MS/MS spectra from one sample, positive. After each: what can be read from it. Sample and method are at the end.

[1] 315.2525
add_peak(67.0542, 23) [C5H7+] add_peak(69.0698, 37) [C5H9+] add_peak(81.0697, 47) [C6H9+] add_peak(93.0697, 26) [C7H9+] add_peak(95.0853, 25) [C7H11+] add_peak(97.0645, 18) [C6H9O+] add_peak(121.1010, 44) [C9H13+] add_peak(139.1116, 57) [C9H15O+] add_peak(203.1275, 100) [C10H19O4+] add_peak(259.1899, 36) [C14H27O4+ (*OC(=O)CCCCCCCCC(=O)OCCCC)]
Assignment: Putatively Dibutyl sebacate (C18H34O4, [M+H]+): CCCCOC(=O)CCCCCCCCC(=O)OCCCC. It comes off at 5.2 min.

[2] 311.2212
add_peak(55.0544, 36) [C4H7+] add_peak(67.0542, 51) [C5H7+] add_peak(69.0698, 31) [C5H9+] add_peak(79.0542, 34) [C6H7+] add_peak(81.0697, 84) [C6H9+] add_peak(93.0697, 51) [C7H9+] add_peak(95.0854, 65) [C7H11+] add_peak(101.0594, 37) [C5H9O2+] add_peak(275.1999, 100) [C18H27O2+] add_peak(293.2105, 89) [C18H29O3+]
Assignment: Formula only (level 4): ion C18H31O4+; adduct uncertain. It comes off at 5.2 min.

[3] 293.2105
add_peak(67.0542, 16) [C5H7+] add_peak(79.0539, 11) [C6H7+] add_peak(81.0697, 18) [C6H9+] add_peak(93.0697, 15) [C7H9+] add_peak(95.0854, 14) [C7H11+] add_peak(101.0595, 100) [C5H9O2+] add_peak(107.0853, 11) [C8H11+] add_peak(121.1009, 9) [C9H13+] add_peak(275.1998, 25) [C18H27O2+] add_peak(293.2106, 30) [precursor]
Assignment: Composition C18H29O3+; not identified further. It comes off at 5.2 min.

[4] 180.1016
add_peak(91.0538, 1) [C7H7+] add_peak(105.0334, 1) [C7H5O+] add_peak(106.0647, 1) [C7H8N+] add_peak(107.0725, 2) add_peak(120.0805, 26) [C8H10N+] add_peak(121.0884, 21) [C8H11N+•] add_peak(134.0961, 4) [C9H12N+] add_peak(138.0910, 4) [C8H12NO+] add_peak(162.0907, 8) [C10H12NO+] add_peak(180.1015, 100) [precursor]
Assignment: C10H14NO2+; most likely C10H13NO2 as [M+H]+. No structure assigned. It comes off at 5.1 min.

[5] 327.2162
add_peak(55.0544, 44) [C4H7+] add_peak(67.0542, 47) [C5H7+] add_peak(69.0698, 50) [C5H9+] add_peak(79.0540, 47) [C6H7+] add_peak(81.0697, 84) [C6H9+] add_peak(93.0695, 51) [C7H9+] add_peak(95.0853, 61) [C7H11+] add_peak(121.1008, 43) [C9H13+] add_peak(291.1946, 100) [C18H27O3+] add_peak(309.2056, 45) [C18H29O4+]
Assignment: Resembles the [M+H-2H2O]+ spectrum of FA 18:2;O3 (m/z 293.2111); the precursor differs by +H2O2. Ion formula C18H31O5+. Most simply two hydroxyls across a double bond, position undetermined. The formula is firmer than the structure. It comes off at 5.2 min.

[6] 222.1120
add_peak(58.0653, 45) [C3H8N+] add_peak(60.0810, 5) [C3H10N+] add_peak(91.0655, 6) add_peak(107.0490, 13) [C7H7O+] add_peak(118.0410, 16) [C8H6O+•] add_peak(119.0490, 49) [C8H7O+] add_peak(135.0438, 33) [C8H7O2+] add_peak(163.0385, 23) [C9H7O3+] add_peak(178.1223, 37) [C11H16NO+] add_peak(222.1120, 100) [precursor]
Assignment: Composition C12H16NO3+; not identified further. It comes off at 5.2 min.

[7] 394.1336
add_peak(59.0492, 11) [C3H7O+] add_peak(70.0651, 20) [C4H8N+] add_peak(79.0541, 12) [C6H7+] add_peak(101.0596, 100) [C5H9O2+] add_peak(150.0547, 14) [C8H8NO2+] add_peak(151.0390, 15) [C8H7O3+] add_peak(179.0336, 17) [C9H7O4+] add_peak(196.0602, 10) [C9H10NO4+] add_peak(358.1125, 13) [C15H20NO9+] add_peak(376.1227, 17) [C15H22NO10+]
Assignment: Composition C15H24NO11+; not identified further. It comes off at 5.2 min.

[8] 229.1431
add_peak(81.0697, 54) [C6H9+] add_peak(105.0697, 28) [C8H9+] add_peak(109.1010, 29) [C8H13+] add_peak(119.0854, 32) [C9H11+] add_peak(121.1010, 19) [C9H13+] add_peak(123.1167, 27) [C9H15+] add_peak(147.1166, 73) [C11H15+] add_peak(165.1272, 37) [C11H17O+] add_peak(175.1114, 20) [C12H15O+] add_peak(229.1427, 100) [precursor]
Assignment: [M+H]+ of C12H20O4. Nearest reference: FA 12:2;O2; the fit is partial. It comes off at 5.2 min.

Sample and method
Organism or sample type: Mus musculus
Instrument: Q Exactive
Study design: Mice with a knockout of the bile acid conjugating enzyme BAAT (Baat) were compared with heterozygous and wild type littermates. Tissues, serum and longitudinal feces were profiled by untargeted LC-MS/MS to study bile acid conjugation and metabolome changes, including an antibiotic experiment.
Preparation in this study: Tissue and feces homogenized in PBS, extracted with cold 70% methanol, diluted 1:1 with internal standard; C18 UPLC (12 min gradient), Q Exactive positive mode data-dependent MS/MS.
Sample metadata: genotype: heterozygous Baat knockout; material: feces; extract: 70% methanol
Project: BAAT knockout mouse metabolome
Repository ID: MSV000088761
